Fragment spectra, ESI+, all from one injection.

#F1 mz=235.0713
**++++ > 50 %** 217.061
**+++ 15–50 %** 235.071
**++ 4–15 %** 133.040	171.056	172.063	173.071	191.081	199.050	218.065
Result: C11H11N2O4+; most likely C11H10N2O4 as [M+H]+. No structure assigned. (p = 0.79). Observed at 2.5 min.
Peaks:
  133.040 C7H5N2O+
  171.056 C10H7N2O+ (loss of CH2O2 + H2O)
  173.071 C10H9N2O+ (loss of CH2O3)
  191.081 C10H11N2O2+ (loss of CO2)
  199.050 C11H7N2O2+ (loss of 2 H2O)
  217.061 C11H9N2O3+ (loss of H2O)
  235.071 C11H11N2O4+ (precursor)

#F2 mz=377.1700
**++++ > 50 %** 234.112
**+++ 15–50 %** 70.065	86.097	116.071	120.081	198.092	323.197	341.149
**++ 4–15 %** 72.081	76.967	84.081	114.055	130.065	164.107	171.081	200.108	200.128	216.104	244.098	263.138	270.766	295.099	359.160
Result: C19H25N2O6+; most likely C19H24N2O6 as [M+H]+. No structure assigned. Likely class: Carboxylic acids and derivatives. (p = 0.92). Observed at 2.4 min.
Peaks:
  70.065 C4H8N+
  72.081 C4H10N+
  84.081 C5H10N+
  86.097 C5H12N+
  114.055 C5H8NO2+
  116.071 C5H10NO2+
  120.081 C8H10N+
  130.065 C9H8N+
  164.107 C10H14NO+
  171.081 C12H11O+
  198.092 C13H12NO+
  200.108 C13H14NO+
  200.128 C10H18NO3+
  234.112 C13H16NO3+
  263.138 C14H19N2O3+
  341.149 C19H21N2O4+ (loss of 2 H2O)
  359.160 C19H23N2O5+ (loss of H2O)

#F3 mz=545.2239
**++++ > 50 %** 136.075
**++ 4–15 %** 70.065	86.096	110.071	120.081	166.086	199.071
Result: C26H33N4O9+; most likely C26H32N4O9 as [M+H]+. No structure assigned. Likely class: Polypeptides. (p = 0.98). Observed at 2.8 min.
Peaks:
  70.065 C4H8N+
  86.096 C5H12N+
  110.071 C5H8N3+
  120.081 C8H10N+
  136.075 C8H10NO+
  166.086 C9H12NO2+
  199.071 C8H11N2O4+
Structure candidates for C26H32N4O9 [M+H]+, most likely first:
  NC(CCC(=O)O)C(=O)NC(CO)C(=O)NC(Cc1ccc(O)cc1)C(=O)NC(Cc1ccccc1)C(=O)O (in silico), p=0.19
  other, p=0.81

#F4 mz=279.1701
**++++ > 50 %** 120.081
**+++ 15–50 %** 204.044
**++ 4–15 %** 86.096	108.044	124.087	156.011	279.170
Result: C15H23N2O3+; most likely C15H22N2O3 as [M+H]+. No structure assigned. Likely class: Carboxylic acids and derivatives. (p = 0.98). Observed at 2.5 min.
Peaks:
  86.096 C5H12N+
  108.044 C6H6NO+
  120.081 C8H10N+
  279.170 C15H23N2O3+ (precursor)
Structure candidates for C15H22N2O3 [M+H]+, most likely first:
  H-Phe-Leu-OH, CC(C)CC(NC(=O)C(N)Cc1ccccc1)C(=O)O, p=0.06
  Phenylalanylisoleucine, CCC(C)C(NC(=O)C(N)Cc1ccccc1)C(=O)O, p=0.04
  other, p=0.90

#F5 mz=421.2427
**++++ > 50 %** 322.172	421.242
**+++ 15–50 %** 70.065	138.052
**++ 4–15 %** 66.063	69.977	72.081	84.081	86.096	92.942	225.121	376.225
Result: C19H34N4NaO5+; most likely C19H34N4O5 as [M+Na]+. No structure assigned. Likely class: Polypeptides. (p = 0.95). Observed at 2.5 min.
Peaks:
  70.065 C4H8N+
  72.081 C4H10N+
  84.081 C5H10N+
  86.096 C5H12N+
  138.052 C5H9NNaO2+
  225.121 C9H18N2NaO3+
  322.172 C14H25N3NaO4+ (loss of C5H9NO)
  421.242 C19H34N4NaO5+ (precursor)
Structure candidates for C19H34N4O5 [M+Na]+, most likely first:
  CCC(C)C(NC(=O)C(C)N)C(=O)N1CCCC1C(=O)NC(C(=O)O)C(C)C (in silico), p=0.06
  CCC(C)C(N)C(=O)NC(C)C(=O)N1CCCC1C(=O)NC(C(=O)O)C(C)C (in silico), p=0.05
  CC(C)CC(N)C(=O)NC(C)C(=O)N1CCCC1C(=O)NC(C(=O)O)C(C)C (in silico), p=0.03
  other, p=0.86

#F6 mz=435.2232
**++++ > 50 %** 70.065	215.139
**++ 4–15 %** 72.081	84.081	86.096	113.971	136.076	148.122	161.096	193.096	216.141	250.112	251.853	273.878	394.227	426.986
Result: C21H31N4O6+; most likely C21H30N4O6 as [M+H]+. No structure assigned. Likely class: Polypeptides. (p = 0.98). Observed at 2.4 min.
Peaks:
  70.065 C4H8N+
  72.081 C4H10N+
  84.081 C5H10N+
  86.096 C5H12N+
  136.076 C8H10NO+
  161.096 C11H13O+
  193.096 C10H13N2O2+
  215.139 C10H19N2O3+
Structure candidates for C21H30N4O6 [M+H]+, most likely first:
  CC(C)C(NC(=O)C1CCCN1C(=O)C(Cc1ccc(O)cc1)NC(=O)CN)C(=O)O (in silico), p=0.21
  other, p=0.79

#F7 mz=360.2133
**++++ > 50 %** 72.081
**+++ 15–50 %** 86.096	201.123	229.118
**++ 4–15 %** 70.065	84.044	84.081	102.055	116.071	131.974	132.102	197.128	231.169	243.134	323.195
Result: C16H30N3O6+; most likely C16H29N3O6 as [M+H]+. No structure assigned. Likely class: Carboxylic acids and derivatives. (p = 0.95). Observed at 2.3 min.
Peaks:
  70.065 C4H8N+
  72.081 C4H10N+
  84.044 C4H6NO+
  84.081 C5H10N+
  86.096 C5H12N+
  102.055 C4H8NO2+
  116.071 C5H10NO2+
  132.102 C6H14NO2+
  197.128 C10H17N2O2+
  201.123 C9H17N2O3+
  229.118 C10H17N2O4+
  231.169 C11H23N2O3+
  243.134 C11H19N2O4+

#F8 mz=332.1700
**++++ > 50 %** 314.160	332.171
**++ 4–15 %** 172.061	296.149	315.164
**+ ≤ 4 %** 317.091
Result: Best ion formula, uncertain: C15H26NO7+. Another ion of the same compound would help confirm this. (p = 0.70). Observed at 2.9 min.
Peaks:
  296.149 C15H22NO5+ (loss of 2 H2O)
  314.160 C15H24NO6+ (loss of H2O)
  332.171 C15H26NO7+ (precursor)

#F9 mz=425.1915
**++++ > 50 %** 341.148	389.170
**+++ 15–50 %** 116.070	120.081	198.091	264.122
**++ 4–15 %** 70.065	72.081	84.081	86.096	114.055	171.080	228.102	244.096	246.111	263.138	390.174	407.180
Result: C20H29N2O8+; most likely C20H28N2O8 as [M+H]+. No structure assigned. Likely class: Carboxylic acids and derivatives. (p = 0.94). Observed at 2.3 min.
Peaks:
  70.065 C4H8N+
  72.081 C4H10N+
  84.081 C5H10N+
  86.096 C5H12N+
  114.055 C5H8NO2+
  116.070 C5H10NO2+
  120.081 C8H10N+
  171.080 C12H11O+
  198.091 C13H12NO+
  228.102 C14H14NO2+
  244.096 C14H14NO3+
  263.138 C14H19N2O3+
  264.122 C14H18NO4+
  341.148 C19H21N2O4+ (loss of CH8O4)
  389.170 C20H25N2O6+ (loss of 2 H2O)
  407.180 C20H27N2O7+ (loss of H2O)
Structure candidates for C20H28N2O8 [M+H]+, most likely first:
  O=C(CNC(Cc1ccccc1)C(=O)N1CCCC1C(=O)O)C(O)C(O)C(O)CO (in silico), p=0.13
  O=C(O)C1CCCN1C(=O)C(Cc1ccccc1)NCC1(O)OC(CO)C(O)C1O (in silico), p=0.04
  other, p=0.83

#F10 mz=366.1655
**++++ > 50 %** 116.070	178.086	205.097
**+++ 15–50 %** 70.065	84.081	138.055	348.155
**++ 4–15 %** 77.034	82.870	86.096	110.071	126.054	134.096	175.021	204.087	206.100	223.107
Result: Formula only (level 4): C17H23N3O6, [M+H]+. Observed at 2.6 min.
Peaks:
  70.065 C4H8N+
  84.081 C5H10N+
  86.096 C5H12N+
  110.071 C5H8N3+
  116.070 C5H10NO2+
  126.054 C6H8NO2+
  134.096 C9H12N+
  138.055 C7H8NO2+
  178.086 C10H12NO2+
  204.087 C8H14NO5+
  205.097 C11H13N2O2+
  223.107 C11H15N2O3+
  348.155 C17H22N3O5+ (loss of H2O)

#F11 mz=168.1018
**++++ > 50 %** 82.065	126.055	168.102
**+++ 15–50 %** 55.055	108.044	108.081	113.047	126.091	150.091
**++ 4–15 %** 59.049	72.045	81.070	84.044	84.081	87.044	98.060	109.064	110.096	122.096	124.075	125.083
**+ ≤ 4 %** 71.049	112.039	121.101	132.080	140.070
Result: The ion is C9H14NO2+. (p = 0.92). Observed at 2.6 min.
Peaks:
  55.055 C4H7+
  59.049 C3H7O+
  71.049 C4H7O+ (loss of C5H7NO)
  72.045 C3H6NO+ (loss of C6H8O)
  81.070 C6H9+ (loss of C3H5NO2)
  82.065 C5H8N+ (loss of C4H6O2)
  84.044 C4H6NO+ (loss of C5H8O)
  84.081 C5H10N+ (loss of C4H4O2)
  87.044 C4H7O2+ (loss of C5H7N)
  98.060 C5H8NO+ (loss of C4H6O)
  108.044 C6H6NO+ (loss of C3H8O)
  108.081 C7H10N+ (loss of C2H4O2)
  109.064 C7H9O+ (loss of C2H5NO)
  110.096 C7H12N+ (loss of C2H2O2)
  112.039 C5H6NO2+ (loss of C4H8)
  122.096 C8H12N+ (loss of CH2O2)
  124.075 C7H10NO+ (loss of C2H4O)
  126.055 C6H8NO2+ (loss of C3H6)
  126.091 C7H12NO+ (loss of C2H2O)
  132.080 C9H10N+ (loss of 2 H2O)
  140.070 C7H10NO2+ (loss of C2H4)
  150.091 C9H12NO+ (loss of H2O)
  168.102 C9H14NO2+ (precursor)

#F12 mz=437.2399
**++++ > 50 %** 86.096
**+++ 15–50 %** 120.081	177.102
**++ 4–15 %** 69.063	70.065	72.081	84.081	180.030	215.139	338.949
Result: C21H33N4O6+; most likely C21H32N4O6 as [M+H]+. No structure assigned. Likely class: Polypeptides. (p = 0.92). Observed at 2.8 min.
Peaks:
  70.065 C4H8N+
  72.081 C4H10N+
  84.081 C5H10N+
  86.096 C5H12N+
  120.081 C8H10N+
  177.102 C10H13N2O+
  215.139 C10H19N2O3+

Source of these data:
Sample origin: Mus musculus
Mass spectrometer: Q Exactive
Study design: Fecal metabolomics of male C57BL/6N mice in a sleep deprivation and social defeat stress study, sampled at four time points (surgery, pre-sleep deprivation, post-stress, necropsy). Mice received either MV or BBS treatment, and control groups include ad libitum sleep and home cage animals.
Sample metadata: method: C18 reverse phase, positive mode, Q Exactive; material: stool; treatment: BBS (control); sleep: ad libitum; latitude and longitude as deposited: 42.06 N, 87.67 W; extract: methanol-water (1:1); time: necropsy; strain: C57BL/6N
Study: ONR Primary - Stool
Repository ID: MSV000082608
